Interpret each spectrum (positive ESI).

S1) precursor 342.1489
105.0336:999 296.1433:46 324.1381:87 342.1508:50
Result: Composition C23H20NO2+; not identified further. Retention time: 8.8 min.
Assigned peaks: 342.1508: C23H20NO2+ (precursor); 324.1381: C23H18NO+ (H2O lost); 296.1433: C22H18N+ (CH2O2 lost); 105.0336: C7H5O+

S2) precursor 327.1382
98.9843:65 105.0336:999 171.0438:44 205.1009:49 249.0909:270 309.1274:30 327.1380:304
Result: Likely formula C23H18O2 ([M+H]+, ion C23H19O2+). Retention time: 9.2 min.
Ranked candidates for C23H18O2 [M+H]+: 0.10 (2,5-diphenyl-2,3-dihydrofuran-4-yl)-phenylmethanone, O=C(C1=C(c2ccccc2)OC(c2ccccc2)C1)c1ccccc1; 0.08 (2-benzoyl-3-phenylcyclopropyl)-phenylmethanone, O=C(c1ccccc1)C1C(C(=O)c2ccccc2)C1c1ccccc1; 0.05 (1-benzoyl-2-phenylcyclopropyl)-phenylmethanone, O=C(c1ccccc1)C1(C(=O)c2ccccc2)CC1c1ccccc1; 0.77 none of these
Assigned peaks: 327.1380: C23H19O2+ (precursor); 249.0909: C17H13O2+ (C6H6 lost); 205.1009: C16H13+ (C7H6O2 lost); 171.0438: C11H7O2+ (C12H12 lost); 105.0336: C7H5O+

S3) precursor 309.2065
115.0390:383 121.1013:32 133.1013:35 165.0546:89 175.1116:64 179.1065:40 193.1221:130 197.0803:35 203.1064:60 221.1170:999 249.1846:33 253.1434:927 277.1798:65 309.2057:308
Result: Composition C18H29O4+; not identified further. Retention time: 10.0 min.
Assigned peaks: 309.2057: C18H29O4+ (precursor); 277.1798: C17H25O3+ (CH4O lost); 253.1434: C14H21O4+ (C4H8 lost); 221.1170: C13H17O3+ (C5H12O lost); 193.1221: C12H17O2+ (C6H12O2 lost); 179.1065: C11H15O2+ (C7H14O2 lost); 175.1116: C12H15O+ (C6H14O3 lost); 165.0546: C9H9O3+ (C9H20O lost); 115.0390: C5H7O3+ (C13H22O lost)

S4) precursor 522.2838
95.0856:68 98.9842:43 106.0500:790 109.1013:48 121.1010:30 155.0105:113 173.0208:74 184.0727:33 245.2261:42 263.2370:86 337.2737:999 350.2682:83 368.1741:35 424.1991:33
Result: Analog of LPS 18:0; mass difference -4.0313, -H4. Likely C24H44NO9P, observed as [M+H]+. Probably four fewer hydrogens (two more double bonds or rings); the site is not known. Treat the relationship as a lead only. Retention time: 11.2 min.
Assigned peaks: 350.2682: C21H36NO3+ (C3H9O6P lost); 337.2737: C21H37O3+ (C3H8NO6P lost); 263.2370: C18H31O+; 184.0727: C5H15NO4P+; 173.0208: C3H10O6P+; 155.0105: C3H8O5P+; 109.1013: C8H13+; 106.0500: C3H8NO3+; 98.9842: H4O4P+; 95.0856: C7H11+

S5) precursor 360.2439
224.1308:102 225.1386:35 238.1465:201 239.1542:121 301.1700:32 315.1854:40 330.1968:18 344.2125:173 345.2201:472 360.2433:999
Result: Composition C24H30N3+; not identified further. Likely class: Triphenyl compounds. Retention time: 12.1 min.
Assigned peaks: 360.2433: C24H30N3+ (precursor); 345.2201: C23H27N3+•; 344.2125: C23H26N3+ (CH4 lost); 315.1854: C22H23N2+ (C2H7N lost); 301.1700: C21H21N2+ (C3H9N lost); 239.1542: C16H19N2+ (C8H11N lost); 238.1465: C16H18N2+•; 225.1386: C15H17N2+ (C9H13N lost); 224.1308: C15H16N2+•

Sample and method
Organism: Homo sapiens
Mass spectrometer: LTQ Orbitrap Velos
Method: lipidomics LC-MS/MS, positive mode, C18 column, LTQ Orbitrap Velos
Treatment: mock infection
Material: cultured lung cells, lipid extract
Strain: Calu-3
Extract: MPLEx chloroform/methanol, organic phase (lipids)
Time: 36 h
Title: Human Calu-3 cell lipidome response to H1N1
